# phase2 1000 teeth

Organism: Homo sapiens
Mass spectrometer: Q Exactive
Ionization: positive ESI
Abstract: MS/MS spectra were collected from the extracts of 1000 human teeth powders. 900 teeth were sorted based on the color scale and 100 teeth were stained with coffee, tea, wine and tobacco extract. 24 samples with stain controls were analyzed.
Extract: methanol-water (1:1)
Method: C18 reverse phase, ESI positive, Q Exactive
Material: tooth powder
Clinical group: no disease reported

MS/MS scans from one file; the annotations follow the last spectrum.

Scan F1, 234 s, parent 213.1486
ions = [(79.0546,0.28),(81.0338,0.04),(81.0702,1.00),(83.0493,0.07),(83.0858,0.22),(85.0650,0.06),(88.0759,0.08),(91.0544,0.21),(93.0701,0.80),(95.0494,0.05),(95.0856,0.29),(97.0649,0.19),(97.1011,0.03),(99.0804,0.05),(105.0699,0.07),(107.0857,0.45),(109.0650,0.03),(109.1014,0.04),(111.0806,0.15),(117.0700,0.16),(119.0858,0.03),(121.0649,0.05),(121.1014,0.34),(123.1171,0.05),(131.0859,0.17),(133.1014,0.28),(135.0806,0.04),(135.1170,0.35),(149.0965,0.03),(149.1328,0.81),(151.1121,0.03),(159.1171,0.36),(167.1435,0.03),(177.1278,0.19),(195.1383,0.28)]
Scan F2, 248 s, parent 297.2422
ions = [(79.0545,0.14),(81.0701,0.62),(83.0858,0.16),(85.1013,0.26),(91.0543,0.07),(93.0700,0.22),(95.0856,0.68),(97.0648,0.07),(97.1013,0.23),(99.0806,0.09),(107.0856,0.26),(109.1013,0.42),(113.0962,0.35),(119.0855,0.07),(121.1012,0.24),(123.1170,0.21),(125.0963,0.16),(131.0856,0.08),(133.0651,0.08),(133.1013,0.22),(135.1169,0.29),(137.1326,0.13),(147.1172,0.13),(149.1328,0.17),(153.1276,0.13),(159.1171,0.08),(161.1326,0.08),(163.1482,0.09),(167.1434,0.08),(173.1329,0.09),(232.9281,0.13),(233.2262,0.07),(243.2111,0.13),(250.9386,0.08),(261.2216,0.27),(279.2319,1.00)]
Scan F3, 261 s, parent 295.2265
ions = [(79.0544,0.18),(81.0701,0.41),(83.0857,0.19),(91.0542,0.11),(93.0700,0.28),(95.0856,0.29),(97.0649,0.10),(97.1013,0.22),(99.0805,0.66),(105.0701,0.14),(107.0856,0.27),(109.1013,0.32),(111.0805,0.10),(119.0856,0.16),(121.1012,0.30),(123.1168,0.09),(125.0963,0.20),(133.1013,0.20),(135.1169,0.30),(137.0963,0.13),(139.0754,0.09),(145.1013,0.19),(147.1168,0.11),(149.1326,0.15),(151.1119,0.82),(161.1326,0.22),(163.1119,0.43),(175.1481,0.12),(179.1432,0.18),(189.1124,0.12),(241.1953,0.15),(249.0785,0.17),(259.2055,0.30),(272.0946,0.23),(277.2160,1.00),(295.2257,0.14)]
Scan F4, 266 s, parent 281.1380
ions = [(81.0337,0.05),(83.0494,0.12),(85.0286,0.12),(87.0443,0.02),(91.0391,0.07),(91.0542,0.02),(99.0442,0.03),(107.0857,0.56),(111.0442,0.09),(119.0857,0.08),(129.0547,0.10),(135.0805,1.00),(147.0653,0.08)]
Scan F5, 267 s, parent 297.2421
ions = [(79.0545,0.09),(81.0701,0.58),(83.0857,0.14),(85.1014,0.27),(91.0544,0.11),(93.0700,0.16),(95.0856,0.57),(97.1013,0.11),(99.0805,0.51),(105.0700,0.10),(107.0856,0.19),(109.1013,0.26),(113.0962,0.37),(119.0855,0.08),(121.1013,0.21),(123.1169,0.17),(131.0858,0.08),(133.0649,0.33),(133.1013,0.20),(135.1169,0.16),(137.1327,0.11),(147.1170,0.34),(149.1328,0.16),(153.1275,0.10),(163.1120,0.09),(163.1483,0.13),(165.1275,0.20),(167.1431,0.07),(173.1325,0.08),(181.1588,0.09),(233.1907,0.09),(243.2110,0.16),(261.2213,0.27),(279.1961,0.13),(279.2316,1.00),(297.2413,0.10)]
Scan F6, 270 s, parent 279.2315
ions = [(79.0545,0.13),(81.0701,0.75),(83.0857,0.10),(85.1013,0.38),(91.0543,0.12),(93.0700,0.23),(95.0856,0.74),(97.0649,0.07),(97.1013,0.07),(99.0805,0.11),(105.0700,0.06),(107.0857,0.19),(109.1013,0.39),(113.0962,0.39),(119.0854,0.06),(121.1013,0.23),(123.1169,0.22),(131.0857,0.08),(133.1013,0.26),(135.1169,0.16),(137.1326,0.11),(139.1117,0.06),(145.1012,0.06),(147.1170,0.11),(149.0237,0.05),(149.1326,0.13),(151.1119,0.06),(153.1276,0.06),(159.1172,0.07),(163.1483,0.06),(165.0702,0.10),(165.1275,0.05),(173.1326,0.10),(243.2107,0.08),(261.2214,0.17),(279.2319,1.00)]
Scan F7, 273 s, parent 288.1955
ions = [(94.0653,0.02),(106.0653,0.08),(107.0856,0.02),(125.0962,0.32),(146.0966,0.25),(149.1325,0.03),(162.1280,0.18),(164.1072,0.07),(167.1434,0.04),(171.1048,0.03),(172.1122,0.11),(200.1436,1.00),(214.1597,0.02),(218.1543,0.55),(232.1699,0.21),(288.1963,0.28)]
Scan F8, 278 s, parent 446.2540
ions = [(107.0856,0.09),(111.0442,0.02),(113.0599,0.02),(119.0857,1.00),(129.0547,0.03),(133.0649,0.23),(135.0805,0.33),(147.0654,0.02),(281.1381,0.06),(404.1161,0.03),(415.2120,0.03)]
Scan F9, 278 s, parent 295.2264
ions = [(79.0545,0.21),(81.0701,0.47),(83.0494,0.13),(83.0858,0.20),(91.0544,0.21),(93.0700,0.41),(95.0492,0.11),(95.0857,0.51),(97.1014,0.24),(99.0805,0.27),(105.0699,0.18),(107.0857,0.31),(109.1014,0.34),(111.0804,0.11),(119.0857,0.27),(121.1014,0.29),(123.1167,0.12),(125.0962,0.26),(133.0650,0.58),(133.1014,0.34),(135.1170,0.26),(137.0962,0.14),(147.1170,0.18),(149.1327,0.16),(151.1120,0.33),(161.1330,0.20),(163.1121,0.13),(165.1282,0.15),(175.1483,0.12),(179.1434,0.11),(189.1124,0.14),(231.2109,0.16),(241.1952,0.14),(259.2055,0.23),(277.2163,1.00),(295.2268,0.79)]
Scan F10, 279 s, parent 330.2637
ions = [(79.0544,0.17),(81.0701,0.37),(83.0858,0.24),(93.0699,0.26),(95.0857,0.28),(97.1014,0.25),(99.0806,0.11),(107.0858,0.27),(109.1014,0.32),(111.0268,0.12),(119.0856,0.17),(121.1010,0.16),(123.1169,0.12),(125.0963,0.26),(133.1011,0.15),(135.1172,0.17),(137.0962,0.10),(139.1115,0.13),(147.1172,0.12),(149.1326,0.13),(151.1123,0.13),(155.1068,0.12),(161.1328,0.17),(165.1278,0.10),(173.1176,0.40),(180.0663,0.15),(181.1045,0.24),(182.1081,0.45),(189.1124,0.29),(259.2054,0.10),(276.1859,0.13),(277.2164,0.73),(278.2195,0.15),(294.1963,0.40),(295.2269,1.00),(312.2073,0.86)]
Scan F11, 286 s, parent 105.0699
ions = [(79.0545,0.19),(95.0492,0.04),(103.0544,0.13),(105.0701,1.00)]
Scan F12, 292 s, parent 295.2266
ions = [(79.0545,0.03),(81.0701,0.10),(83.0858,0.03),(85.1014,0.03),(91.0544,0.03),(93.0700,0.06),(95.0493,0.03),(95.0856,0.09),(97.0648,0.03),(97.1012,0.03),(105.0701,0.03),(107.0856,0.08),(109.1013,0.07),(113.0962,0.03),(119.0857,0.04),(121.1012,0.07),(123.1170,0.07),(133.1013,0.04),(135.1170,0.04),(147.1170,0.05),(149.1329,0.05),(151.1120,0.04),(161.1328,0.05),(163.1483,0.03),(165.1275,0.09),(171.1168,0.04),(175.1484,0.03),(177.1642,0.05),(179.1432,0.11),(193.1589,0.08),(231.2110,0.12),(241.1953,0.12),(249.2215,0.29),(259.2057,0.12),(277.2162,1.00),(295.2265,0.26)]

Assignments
F1 (213.1486): The ion is C12H21O3+.
Fragment ions: m/z 79.0546 C6H7+ | m/z 81.0338 C5H5O+ | m/z 81.0702 C6H9+ | m/z 83.0493 C5H7O+ | m/z 83.0858 C6H11+ | m/z 85.0650 C5H9O+ | m/z 91.0544 C7H7+ | m/z 93.0701 C7H9+ | m/z 95.0494 C6H7O+ | m/z 95.0856 C7H11+ | m/z 97.0649 C6H9O+ | m/z 99.0804 C6H11O+ | m/z 105.0699 C8H9+ | m/z 107.0857 C8H11+ | m/z 109.1014 C8H13+ | m/z 111.0806 C7H11O+ | m/z 117.0700 C9H9+ (loss of C3H12O3) | m/z 121.1014 C9H13+ (loss of C3H8O3) | m/z 123.1171 C9H15+ (loss of C3H6O3) | m/z 131.0859 C10H11+ (loss of C2H10O3) | m/z 133.1014 C10H13+ (loss of C2H8O3) | m/z 135.0806 C9H11O+ (loss of C3H10O2) | m/z 135.1170 C10H15+ (loss of C2H6O3) | m/z 149.1328 C11H17+ (loss of CH2O2 + H2O) | m/z 159.1171 C12H15+ (loss of 3 H2O) | m/z 177.1278 C12H17O+ (loss of 2 H2O) | m/z 195.1383 C12H19O2+ (loss of H2O)
F2 (297.2422): The ion is C18H33O3+.
Fragment ions: m/z 79.0545 C6H7+ | m/z 81.0701 C6H9+ | m/z 83.0858 C6H11+ | m/z 85.1013 C6H13+ | m/z 91.0543 C7H7+ | m/z 93.0700 C7H9+ | m/z 95.0856 C7H11+ | m/z 97.0648 C6H9O+ | m/z 97.1013 C7H13+ | m/z 99.0806 C6H11O+ | m/z 107.0856 C8H11+ | m/z 109.1013 C8H13+ | m/z 113.0962 C7H13O+ | m/z 119.0855 C9H11+ | m/z 121.1012 C9H13+ | m/z 123.1170 C9H15+ | m/z 125.0963 C8H13O+ | m/z 131.0856 C10H11+ | m/z 133.0651 C9H9O+ | m/z 133.1013 C10H13+ | m/z 135.1169 C10H15+ | m/z 137.1326 C10H17+ | m/z 147.1172 C11H15+ | m/z 149.1328 C11H17+ | m/z 153.1276 C10H17O+ | m/z 159.1171 C12H15+ | m/z 161.1326 C12H17+ | m/z 163.1482 C12H19+ | m/z 167.1434 C11H19O+ | m/z 233.2262 C17H29+ (loss of CH2O2 + H2O) | m/z 243.2111 C18H27+ (loss of 3 H2O) | m/z 261.2216 C18H29O+ (loss of 2 H2O) | m/z 279.2319 C18H31O2+ (loss of H2O)
F3 (295.2265): Ion C18H31O3+, likely [M+H]+ of C18H30O3; structure open.
Fragment ions: m/z 79.0544 C6H7+ | m/z 81.0701 C6H9+ | m/z 83.0857 C6H11+ | m/z 91.0542 C7H7+ | m/z 93.0700 C7H9+ | m/z 95.0856 C7H11+ | m/z 97.0649 C6H9O+ | m/z 97.1013 C7H13+ | m/z 99.0805 C6H11O+ | m/z 105.0701 C8H9+ | m/z 107.0856 C8H11+ | m/z 109.1013 C8H13+ | m/z 111.0805 C7H11O+ | m/z 119.0856 C9H11+ | m/z 121.1012 C9H13+ | m/z 123.1168 C9H15+ | m/z 125.0963 C8H13O+ | m/z 133.1013 C10H13+ | m/z 135.1169 C10H15+ | m/z 137.0963 C9H13O+ | m/z 139.0754 C8H11O2+ | m/z 145.1013 C11H13+ | m/z 147.1168 C11H15+ | m/z 149.1326 C11H17+ | m/z 151.1119 C10H15O+ | m/z 161.1326 C12H17+ | m/z 163.1119 C11H15O+ | m/z 175.1481 C13H19+ | m/z 179.1432 C12H19O+ | m/z 241.1953 C18H25+ (loss of 3 H2O) | m/z 259.2055 C18H27O+ (loss of 2 H2O) | m/z 277.2160 C18H29O2+ (loss of H2O) | m/z 295.2257 precursor
F4 (281.1380): The ion is C15H21O5+.
Fragment ions: m/z 81.0337 C5H5O+ | m/z 83.0494 C5H7O+ | m/z 85.0286 C4H5O2+ | m/z 91.0391 C3H7O3+ | m/z 107.0857 C8H11+ | m/z 111.0442 C6H7O2+ | m/z 119.0857 C9H11+ | m/z 129.0547 C6H9O3+ | m/z 135.0805 C9H11O+ | m/z 147.0653 C6H11O4+
Candidates for C15H22O6 [M+H-H2O]+, with the chance of each: Cc1ccc(C2OC(CO)C(O)C(C(O)CO)O2)cc1C 0.09 | Cc1ccc(C2OCC(O)C(C(O)C(O)CO)O2)c(C)c1 0.05 | something else 0.86
F5 (297.2421): The ion is C18H33O3+.
Fragment ions: m/z 79.0545 C6H7+ | m/z 81.0701 C6H9+ | m/z 83.0857 C6H11+ | m/z 85.1014 C6H13+ | m/z 91.0544 C7H7+ | m/z 93.0700 C7H9+ | m/z 95.0856 C7H11+ | m/z 97.1013 C7H13+ | m/z 99.0805 C6H11O+ | m/z 105.0700 C8H9+ | m/z 107.0856 C8H11+ | m/z 109.1013 C8H13+ | m/z 113.0962 C7H13O+ | m/z 119.0855 C9H11+ | m/z 121.1013 C9H13+ | m/z 123.1169 C9H15+ | m/z 131.0858 C10H11+ | m/z 133.0649 C9H9O+ | m/z 133.1013 C10H13+ | m/z 135.1169 C10H15+ | m/z 137.1327 C10H17+ | m/z 147.1170 C11H15+ | m/z 149.1328 C11H17+ | m/z 153.1275 C10H17O+ | m/z 163.1120 C11H15O+ | m/z 163.1483 C12H19+ | m/z 165.1275 C11H17O+ | m/z 167.1431 C11H19O+ | m/z 181.1588 C12H21O+ | m/z 233.1907 C16H25O+ (loss of C2H8O2) | m/z 243.2110 C18H27+ (loss of 3 H2O) | m/z 261.2213 C18H29O+ (loss of 2 H2O) | m/z 279.2316 C18H31O2+ (loss of H2O) | m/z 297.2413 precursor
F6 (279.2315): The ion is C18H31O2+.
Fragment ions: m/z 79.0545 C6H7+ | m/z 81.0701 C6H9+ | m/z 83.0857 C6H11+ | m/z 85.1013 C6H13+ | m/z 91.0543 C7H7+ | m/z 93.0700 C7H9+ | m/z 95.0856 C7H11+ | m/z 97.0649 C6H9O+ | m/z 97.1013 C7H13+ | m/z 99.0805 C6H11O+ | m/z 105.0700 C8H9+ | m/z 107.0857 C8H11+ | m/z 109.1013 C8H13+ | m/z 113.0962 C7H13O+ | m/z 119.0854 C9H11+ | m/z 121.1013 C9H13+ | m/z 123.1169 C9H15+ | m/z 131.0857 C10H11+ | m/z 133.1013 C10H13+ | m/z 135.1169 C10H15+ | m/z 137.1326 C10H17+ | m/z 139.1117 C9H15O+ | m/z 145.1012 C11H13+ | m/z 147.1170 C11H15+ | m/z 149.1326 C11H17+ | m/z 151.1119 C10H15O+ | m/z 153.1276 C10H17O+ | m/z 163.1483 C12H19+ | m/z 165.1275 C11H17O+ | m/z 243.2107 C18H27+ (loss of 2 H2O) | m/z 261.2214 C18H29O+ (loss of H2O) | m/z 279.2319 precursor
F7 (288.1955): The ion is C18H26NO2+.
Fragment ions: m/z 106.0653 C7H8N+ | m/z 125.0962 C8H13O+ | m/z 146.0966 C10H12N+ | m/z 162.1280 C11H16N+ | m/z 164.1072 C10H14NO+ | m/z 167.1434 C11H19O+ | m/z 172.1122 C12H14N+ | m/z 200.1436 C14H18N+ (loss of C4H8O2) | m/z 218.1543 C14H20NO+ (loss of C4H6O) | m/z 232.1699 C15H22NO+ (loss of C3H4O) | m/z 288.1963 precursor
F8 (446.2540): Ion C25H36NO6+, likely [M+NH4]+ of C25H32O6; structure open.
Fragment ions: m/z 107.0856 C8H11+ | m/z 119.0857 C9H11+ | m/z 133.0649 C9H9O+ | m/z 135.0805 C9H11O+ | m/z 281.1381 C15H21O5+
Candidates for C25H32O6 [M+NH4]+, with the chance of each: Cc1ccc(C2OC(C(O)CO)C3OC(c4ccc(C)c(C)c4)OC(C)C3O2)cc1C 0.13 | Cc1ccc(C2OC3COC(c4ccc(C(C)C)cc4)OC3C(C(O)CO)O2)cc1C 0.09 | Cc1ccc(C2OCC3OC(c4ccc(C(C)C)cc4)OC(C(O)CO)C3O2)cc1C 0.05 | something else 0.73
F9 (295.2264): The ion is C18H31O3+.
Fragment ions: m/z 79.0545 C6H7+ | m/z 81.0701 C6H9+ | m/z 83.0494 C5H7O+ | m/z 83.0858 C6H11+ | m/z 91.0544 C7H7+ | m/z 93.0700 C7H9+ | m/z 95.0492 C6H7O+ | m/z 95.0857 C7H11+ | m/z 97.1014 C7H13+ | m/z 99.0805 C6H11O+ | m/z 105.0699 C8H9+ | m/z 107.0857 C8H11+ | m/z 109.1014 C8H13+ | m/z 111.0804 C7H11O+ | m/z 119.0857 C9H11+ | m/z 121.1014 C9H13+ | m/z 123.1167 C9H15+ | m/z 125.0962 C8H13O+ | m/z 133.0650 C9H9O+ | m/z 133.1014 C10H13+ | m/z 135.1170 C10H15+ | m/z 137.0962 C9H13O+ | m/z 147.1170 C11H15+ | m/z 149.1327 C11H17+ | m/z 151.1120 C10H15O+ | m/z 161.1330 C12H17+ | m/z 163.1121 C11H15O+ | m/z 165.1282 C11H17O+ | m/z 175.1483 C13H19+ | m/z 179.1434 C12H19O+ | m/z 231.2109 C17H27+ (loss of CH2O2 + H2O) | m/z 241.1952 C18H25+ (loss of 3 H2O) | m/z 259.2055 C18H27O+ (loss of 2 H2O) | m/z 277.2163 C18H29O2+ (loss of H2O) | m/z 295.2268 precursor
F10 (330.2637): Ion C18H36NO4+, likely [M+NH4]+ of C18H32O4; structure open.
Fragment ions: m/z 79.0544 C6H7+ | m/z 81.0701 C6H9+ | m/z 83.0858 C6H11+ | m/z 93.0699 C7H9+ | m/z 95.0857 C7H11+ | m/z 97.1014 C7H13+ | m/z 99.0806 C6H11O+ | m/z 107.0858 C8H11+ | m/z 109.1014 C8H13+ | m/z 119.0856 C9H11+ | m/z 121.1010 C9H13+ | m/z 123.1169 C9H15+ | m/z 125.0963 C8H13O+ | m/z 133.1011 C10H13+ | m/z 135.1172 C10H15+ | m/z 137.0962 C9H13O+ | m/z 139.1115 C9H15O+ | m/z 147.1172 C11H15+ | m/z 149.1326 C11H17+ | m/z 151.1123 C10H15O+ | m/z 155.1068 C9H15O2+ | m/z 161.1328 C12H17+ | m/z 165.1278 C11H17O+ | m/z 173.1176 C9H17O3+ | m/z 189.1124 C9H17O4+ | m/z 259.2054 C18H27O+ (loss of H9NO3) | m/z 277.2164 C18H29O2+ (loss of 2 H2O + NH3) | m/z 295.2269 C18H31O3+ (loss of H2O + NH3)
F11 (105.0699): The ion is C8H9+.
Fragment ions: m/z 79.0545 C6H7+ (loss of C2H2) | m/z 105.0701 precursor
F12 (295.2266): Ion C18H31O3+, likely [M+H]+ of C18H30O3; structure open.
Fragment ions: m/z 81.0701 C6H9+ | m/z 93.0700 C7H9+ | m/z 95.0856 C7H11+ | m/z 107.0856 C8H11+ | m/z 109.1013 C8H13+ | m/z 121.1012 C9H13+ | m/z 123.1170 C9H15+ | m/z 133.1013 C10H13+ | m/z 135.1170 C10H15+ | m/z 147.1170 C11H15+ | m/z 149.1329 C11H17+ | m/z 151.1120 C10H15O+ | m/z 161.1328 C12H17+ | m/z 165.1275 C11H17O+ | m/z 177.1642 C13H21+ | m/z 179.1432 C12H19O+ | m/z 193.1589 C13H21O+ | m/z 231.2110 C17H27+ (loss of CH2O2 + H2O) | m/z 241.1953 C18H25+ (loss of 3 H2O) | m/z 249.2215 C17H29O+ (loss of CH2O2) | m/z 259.2057 C18H27O+ (loss of 2 H2O) | m/z 277.2162 C18H29O2+ (loss of H2O) | m/z 295.2265 precursor
Candidates for C18H30O3 [M+H]+, with the chance of each: 13-(3-oxocyclopenten-1-yl)tridecanoic acid, O=C(O)CCCCCCCCCCCCC1=CC(=O)CC1 0.08 | CCCCCC1=C(CCCCCCCC(=O)O)CCC1=O (in silico) 0.04 | 8-((1R,5S)-2-oxo-5-pentylcyclopent-3-en-1-yl)octanoic acid, CCCCCC1C=CC(=O)C1CCCCCCCC(=O)O 0.04 | something else 0.84
